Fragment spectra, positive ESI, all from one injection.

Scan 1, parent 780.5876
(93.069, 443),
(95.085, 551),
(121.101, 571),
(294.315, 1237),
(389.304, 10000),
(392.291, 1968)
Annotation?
Ion formula C45H83NO7P+; adduct and structure open. Likely class: Glycerophospholipids. Estimated probability 1.00. Retention time: 22.7 min.
Fragment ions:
- 93.069 C7H9+
- 95.085 C7H11+
- 121.101 C9H13+
- 294.315 C20H40N+
- 389.304 C25H41O3+
- 392.291 C20H43NO4P+

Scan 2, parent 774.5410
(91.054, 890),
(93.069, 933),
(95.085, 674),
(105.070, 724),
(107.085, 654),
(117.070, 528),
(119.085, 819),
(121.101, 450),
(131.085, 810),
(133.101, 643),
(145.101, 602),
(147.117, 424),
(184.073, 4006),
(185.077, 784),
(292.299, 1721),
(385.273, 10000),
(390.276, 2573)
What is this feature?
Ion formula C45H77NO7P+; adduct and structure open. Likely class: Glycerophospholipids. Estimated probability 1.00. Retention time: 19.7 min.
Fragment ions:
- 91.054 C7H7+
- 93.069 C7H9+
- 95.085 C7H11+
- 105.070 C8H9+
- 107.085 C8H11+
- 117.070 C9H9+
- 119.085 C9H11+
- 121.101 C9H13+
- 131.085 C10H11+
- 133.101 C10H13+
- 145.101 C11H13+
- 147.117 C11H15+
- 184.073 C5H15NO4P+
- 292.299 C20H38N+
- 385.273 C25H37O3+
- 390.276 C20H41NO4P+

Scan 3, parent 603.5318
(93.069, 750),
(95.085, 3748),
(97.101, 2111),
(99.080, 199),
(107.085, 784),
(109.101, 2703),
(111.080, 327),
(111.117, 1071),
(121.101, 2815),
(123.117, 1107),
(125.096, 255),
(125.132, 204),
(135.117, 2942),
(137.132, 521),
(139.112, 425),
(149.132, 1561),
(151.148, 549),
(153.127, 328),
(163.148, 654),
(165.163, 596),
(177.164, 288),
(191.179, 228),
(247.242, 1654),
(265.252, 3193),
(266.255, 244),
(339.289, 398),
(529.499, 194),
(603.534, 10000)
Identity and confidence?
Ion formula C39H71O4+; adduct and structure open. Likely class: Glycerolipids. Estimated probability 1.00. Retention time: 23.3 min.
Fragment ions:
- 93.069 C7H9+
- 95.085 C7H11+
- 97.101 C7H13+
- 99.080 C6H11O+
- 107.085 C8H11+
- 109.101 C8H13+
- 111.080 C7H11O+
- 111.117 C8H15+
- 121.101 C9H13+
- 123.117 C9H15+
- 125.096 C8H13O+
- 125.132 C9H17+
- 135.117 C10H15+
- 137.132 C10H17+
- 139.112 C9H15O+
- 149.132 C11H17+
- 151.148 C11H19+
- 153.127 C10H17O+
- 163.148 C12H19+
- 165.163 C12H21+
- 177.164 C13H21+
- 191.179 C14H23+
- 247.242 C18H31+
- 265.252 C18H33O+
- 339.289 C21H39O3+
- 603.534 C39H71O4+ precursor

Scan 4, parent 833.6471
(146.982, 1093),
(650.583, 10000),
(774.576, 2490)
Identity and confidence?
C47H91N2NaO6P+; most likely C47H91N2O6P as [M+Na]+. No structure assigned. Likely class: Sphingolipids. Estimated probability 0.99. Retention time: 22.1 min.
Fragment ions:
- 146.982 C2H5NaO4P+
- 774.576 C44H82NNaO6P+ loss of C3H9N

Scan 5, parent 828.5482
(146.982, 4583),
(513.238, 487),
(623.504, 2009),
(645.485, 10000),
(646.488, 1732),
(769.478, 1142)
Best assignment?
C46H80NNaO8P+; most likely C46H80NO8P as [M+Na]+. No structure assigned. Likely class: Glycerophospholipids. Estimated probability 0.97. Retention time: 18.1 min.
Fragment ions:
- 146.982 C2H5NaO4P+
- 513.238 C27H39NaO6P+
- 623.504 C41H67O4+
- 769.478 C43H71NaO8P+ loss of C3H9N

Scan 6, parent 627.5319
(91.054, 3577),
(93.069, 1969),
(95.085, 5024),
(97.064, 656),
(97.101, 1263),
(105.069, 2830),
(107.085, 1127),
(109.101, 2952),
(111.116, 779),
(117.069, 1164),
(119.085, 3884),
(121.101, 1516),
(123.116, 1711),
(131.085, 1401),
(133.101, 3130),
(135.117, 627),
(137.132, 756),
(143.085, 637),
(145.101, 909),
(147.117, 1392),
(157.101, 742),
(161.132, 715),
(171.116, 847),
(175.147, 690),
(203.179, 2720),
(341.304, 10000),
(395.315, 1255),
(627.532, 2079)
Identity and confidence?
Ion formula C41H71O4+; adduct and structure open. Likely class: Glycerolipids. Estimated probability 0.96. Retention time: 20.9 min.
Fragment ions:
- 91.054 C7H7+
- 93.069 C7H9+
- 95.085 C7H11+
- 97.064 C6H9O+
- 97.101 C7H13+
- 105.069 C8H9+
- 107.085 C8H11+
- 109.101 C8H13+
- 111.116 C8H15+
- 117.069 C9H9+
- 119.085 C9H11+
- 121.101 C9H13+
- 123.116 C9H15+
- 131.085 C10H11+
- 133.101 C10H13+
- 135.117 C10H15+
- 137.132 C10H17+
- 143.085 C11H11+
- 145.101 C11H13+
- 147.117 C11H15+
- 157.101 C12H13+
- 161.132 C12H17+
- 171.116 C13H15+
- 175.147 C13H19+
- 203.179 C15H23+
- 341.304 C21H41O3+
- 395.315 C24H43O4+
- 627.532 C41H71O4+ precursor

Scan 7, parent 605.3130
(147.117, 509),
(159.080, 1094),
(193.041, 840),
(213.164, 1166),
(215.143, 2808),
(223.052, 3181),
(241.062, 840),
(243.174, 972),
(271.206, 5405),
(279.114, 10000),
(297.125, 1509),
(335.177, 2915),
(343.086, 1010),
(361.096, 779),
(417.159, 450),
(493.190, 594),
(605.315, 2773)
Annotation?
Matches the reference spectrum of Bis (2,4-di-tert-butylphenyl) pentaerythritol diphosphite. Formula C33H50O6P2, ion [M+H]+, structure CC(C)(C)c1ccc(OP2OCC3(CO2)COP(Oc2ccc(C(C)(C)C)cc2C(C)(C)C)OC3)c(C(C)(C)C)c1. Retention time: 20.2 min.
Fragment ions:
- 159.080 C11H11O+
- 213.164 C16H21+
- 215.143 C15H19O+
- 223.052 C11H12O3P+
- 243.174 C17H23O+
- 271.206 C19H27O+
- 279.114 C15H20O3P+
- 335.177 C19H28O3P+
- 605.315 C33H51O6P2+ precursor

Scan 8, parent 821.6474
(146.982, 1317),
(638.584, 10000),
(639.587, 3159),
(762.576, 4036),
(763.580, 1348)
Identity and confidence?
C46H91N2NaO6P+; most likely C46H91N2O6P as [M+Na]+. No structure assigned. Likely class: Sphingolipids. Estimated probability 0.99. Retention time: 22.5 min.
Fragment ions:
- 146.982 C2H5NaO4P+
- 762.576 C43H82NNaO6P+ loss of C3H9N

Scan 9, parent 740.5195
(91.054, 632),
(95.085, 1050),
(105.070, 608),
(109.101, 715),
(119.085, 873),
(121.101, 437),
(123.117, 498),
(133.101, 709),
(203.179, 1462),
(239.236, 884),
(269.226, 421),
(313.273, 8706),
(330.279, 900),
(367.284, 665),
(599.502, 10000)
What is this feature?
Lipid: PE 36:4 (C41H74NO8P, [M+H]+). Retention time: 19.1 min.
Fragment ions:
- 91.054 C7H7+
- 95.085 C7H11+
- 105.070 C8H9+
- 109.101 C8H13+
- 119.085 C9H11+
- 121.101 C9H13+
- 123.117 C9H15+
- 133.101 C10H13+
- 203.179 C15H23+
- 239.236 C16H31O+
- 269.226 C20H29+
- 313.273 C19H37O3+
- 330.279 C22H36NO+
- 367.284 C22H39O4+
- 599.502 C39H67O4+

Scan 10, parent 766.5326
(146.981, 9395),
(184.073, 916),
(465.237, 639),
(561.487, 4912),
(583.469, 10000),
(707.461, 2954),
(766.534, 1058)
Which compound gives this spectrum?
C41H78NNaO8P+; most likely C41H78NO8P as [M+Na]+. No structure assigned. Likely class: Glycerophospholipids. Estimated probability 0.99. Retention time: 17.8 min.
Fragment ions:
- 146.981 C2H5NaO4P+
- 465.237 C23H39NaO6P+
- 561.487 C36H65O4+
- 707.461 C38H69NaO8P+ loss of C3H9N
- 766.534 C41H78NNaO8P+ precursor

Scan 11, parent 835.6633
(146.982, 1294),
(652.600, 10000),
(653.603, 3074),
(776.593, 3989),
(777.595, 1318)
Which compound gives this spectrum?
C47H93N2NaO6P+; most likely C47H93N2O6P as [M+Na]+. No structure assigned. Likely class: Sphingolipids. Estimated probability 0.95. Retention time: 23.1 min.
Fragment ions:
- 146.982 C2H5NaO4P+
- 776.593 C44H84NNaO6P+ loss of C3H9N

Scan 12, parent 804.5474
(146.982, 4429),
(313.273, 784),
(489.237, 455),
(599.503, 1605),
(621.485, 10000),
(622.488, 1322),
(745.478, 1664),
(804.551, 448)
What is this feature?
C44H80NNaO8P+; most likely C44H80NO8P as [M+Na]+. No structure assigned. Likely class: Glycerophospholipids. Estimated probability 0.95. Retention time: 18.5 min.
Fragment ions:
- 146.982 C2H5NaO4P+
- 313.273 C19H37O3+
- 489.237 C25H39NaO6P+
- 599.503 C39H67O4+
- 745.478 C41H71NaO8P+ loss of C3H9N
- 804.551 C44H80NNaO8P+ precursor

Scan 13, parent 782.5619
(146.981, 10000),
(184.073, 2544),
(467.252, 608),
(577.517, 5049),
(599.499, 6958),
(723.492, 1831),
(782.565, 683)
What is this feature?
[M+Na]+ of PC 34:1, C42H82NO8P. Estimated probability 0.97. Retention time: 20.4 min.
Fragment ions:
- 146.981 C2H5NaO4P+
- 467.252 C23H41NaO6P+
- 577.517 C37H69O4+
- 599.499 C37H68NaO4+
- 723.492 C39H73NaO8P+ loss of C3H9N
- 782.565 C42H82NNaO8P+ precursor

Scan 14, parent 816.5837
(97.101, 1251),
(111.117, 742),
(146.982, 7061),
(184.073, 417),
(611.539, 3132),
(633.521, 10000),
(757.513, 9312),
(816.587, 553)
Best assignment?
C46H84NNaO7P+; most likely C46H84NO7P as [M+Na]+. No structure assigned. Likely class: Glycerophospholipids. Estimated probability 0.95. Retention time: 20.0 min.
Fragment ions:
- 97.101 C7H13+
- 111.117 C8H15+
- 146.982 C2H5NaO4P+
- 611.539 C41H71O3+
- 757.513 C43H75NaO7P+ loss of C3H9N
- 816.587 C46H84NNaO7P+ precursor

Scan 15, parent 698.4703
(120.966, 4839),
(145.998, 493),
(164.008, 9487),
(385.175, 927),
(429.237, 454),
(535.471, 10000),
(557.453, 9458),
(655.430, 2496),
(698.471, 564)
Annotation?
C36H70NNaO8P+; most likely C36H70NO8P as [M+Na]+. No structure assigned. Likely class: Glycerophospholipids. Estimated probability 0.99. Retention time: 18.0 min.
Fragment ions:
- 145.998 C2H6NNaO3P+
- 164.008 C2H8NNaO4P+
- 385.175 C17H31NaO6P+
- 429.237 C20H39NaO6P+
- 535.471 C34H63O4+
- 557.453 C34H62NaO4+
- 655.430 C34H65NaO8P+ loss of C2H5N
- 698.471 C36H70NNaO8P+ precursor

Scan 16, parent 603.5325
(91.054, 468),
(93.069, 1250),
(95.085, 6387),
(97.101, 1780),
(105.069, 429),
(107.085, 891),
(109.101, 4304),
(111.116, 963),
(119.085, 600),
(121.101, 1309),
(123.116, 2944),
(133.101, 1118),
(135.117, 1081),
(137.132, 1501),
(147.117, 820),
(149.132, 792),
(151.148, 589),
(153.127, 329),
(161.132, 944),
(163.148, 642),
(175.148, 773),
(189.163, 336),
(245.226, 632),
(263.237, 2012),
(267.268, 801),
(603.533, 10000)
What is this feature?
C39H71O4+; most likely C39H72O5 as [M+H-H2O]+. No structure assigned. Likely class: Glycerolipids. Estimated probability 0.92. Retention time: 21.1 min.
Fragment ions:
- 91.054 C7H7+
- 93.069 C7H9+
- 95.085 C7H11+
- 97.101 C7H13+
- 105.069 C8H9+
- 107.085 C8H11+
- 109.101 C8H13+
- 111.116 C8H15+
- 119.085 C9H11+
- 121.101 C9H13+
- 123.116 C9H15+
- 133.101 C10H13+
- 135.117 C10H15+
- 137.132 C10H17+
- 147.117 C11H15+
- 149.132 C11H17+
- 151.148 C11H19+
- 153.127 C10H17O+
- 161.132 C12H17+
- 163.148 C12H19+
- 175.148 C13H19+
- 189.163 C14H21+
- 245.226 C18H29+
- 263.237 C18H31O+
- 267.268 C18H35O+
- 603.533 C39H71O4+ precursor

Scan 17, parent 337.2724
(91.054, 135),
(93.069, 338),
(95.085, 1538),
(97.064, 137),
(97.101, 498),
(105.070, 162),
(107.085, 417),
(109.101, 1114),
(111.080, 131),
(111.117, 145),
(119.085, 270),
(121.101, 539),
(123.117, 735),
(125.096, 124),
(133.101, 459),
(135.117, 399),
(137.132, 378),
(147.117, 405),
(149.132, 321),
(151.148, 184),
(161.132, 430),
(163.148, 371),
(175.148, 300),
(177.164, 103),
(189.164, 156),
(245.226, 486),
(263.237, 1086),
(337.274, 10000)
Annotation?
Ion formula C21H37O3+; adduct and structure open. Estimated probability 1.00. Retention time: 22.4 min.
Fragment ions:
- 91.054 C7H7+
- 93.069 C7H9+
- 95.085 C7H11+
- 97.064 C6H9O+
- 97.101 C7H13+
- 105.070 C8H9+
- 107.085 C8H11+
- 109.101 C8H13+
- 111.080 C7H11O+
- 111.117 C8H15+
- 119.085 C9H11+
- 121.101 C9H13+
- 123.117 C9H15+
- 125.096 C8H13O+
- 133.101 C10H13+
- 135.117 C10H15+
- 137.132 C10H17+
- 147.117 C11H15+
- 149.132 C11H17+
- 151.148 C11H19+
- 161.132 C12H17+
- 163.148 C12H19+
- 175.148 C13H19+
- 177.164 C13H21+
- 189.164 C14H21+
- 245.226 C18H29+ loss of C3H8O3
- 263.237 C18H31O+ loss of C3H6O2
- 337.274 C21H37O3+ precursor

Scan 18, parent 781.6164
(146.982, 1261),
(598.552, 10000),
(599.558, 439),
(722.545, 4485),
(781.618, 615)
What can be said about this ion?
C43H87N2NaO6P+; most likely C43H87N2O6P as [M+Na]+. No structure assigned. Likely class: Sphingolipids. Estimated probability 0.95. Retention time: 22.0 min.
Fragment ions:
- 146.982 C2H5NaO4P+
- 722.545 C40H78NNaO6P+ loss of C3H9N
- 781.618 C43H87N2NaO6P+ precursor

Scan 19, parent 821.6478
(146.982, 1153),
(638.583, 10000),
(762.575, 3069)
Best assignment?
C46H91N2NaO6P+; most likely C46H91N2O6P as [M+Na]+. No structure assigned. Likely class: Sphingolipids. Estimated probability 0.99. Retention time: 22.9 min.
Fragment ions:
- 146.982 C2H5NaO4P+
- 762.575 C43H82NNaO6P+ loss of C3H9N

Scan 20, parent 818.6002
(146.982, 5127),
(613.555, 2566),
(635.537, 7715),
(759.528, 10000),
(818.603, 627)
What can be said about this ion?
C46H86NNaO7P+; most likely C46H86NO7P as [M+Na]+. No structure assigned. Likely class: Glycerophospholipids. Estimated probability 0.99. Retention time: 21.6 min.
Fragment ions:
- 146.982 C2H5NaO4P+
- 613.555 C41H73O3+
- 759.528 C43H77NaO7P+ loss of C3H9N
- 818.603 C46H86NNaO7P+ precursor

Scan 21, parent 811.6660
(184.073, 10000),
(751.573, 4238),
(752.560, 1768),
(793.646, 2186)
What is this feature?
SM 42:3;O2, C47H91N2O6P, [M+H]+; sphingomyelin by its class-specific fragments. Retention time: 22.5 min.
Fragment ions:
- 184.073 C5H15NO4P+

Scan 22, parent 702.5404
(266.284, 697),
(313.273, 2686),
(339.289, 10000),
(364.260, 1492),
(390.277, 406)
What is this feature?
C39H77NO7P+; most likely C39H76NO7P as [M+H]+. No structure assigned. Likely class: Glycerophospholipids. Estimated probability 0.98. Retention time: 21.7 min.
Fragment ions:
- 266.284 C18H36N+
- 313.273 C19H37O3+
- 339.289 C21H39O3+
- 364.260 C18H39NO4P+
- 390.277 C20H41NO4P+

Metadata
Source: Homo sapiens
Acquired on: LTQ Velos ETD
Method: LC-MS/MS lipidomics positive mode
Material: blood plasma
Clinical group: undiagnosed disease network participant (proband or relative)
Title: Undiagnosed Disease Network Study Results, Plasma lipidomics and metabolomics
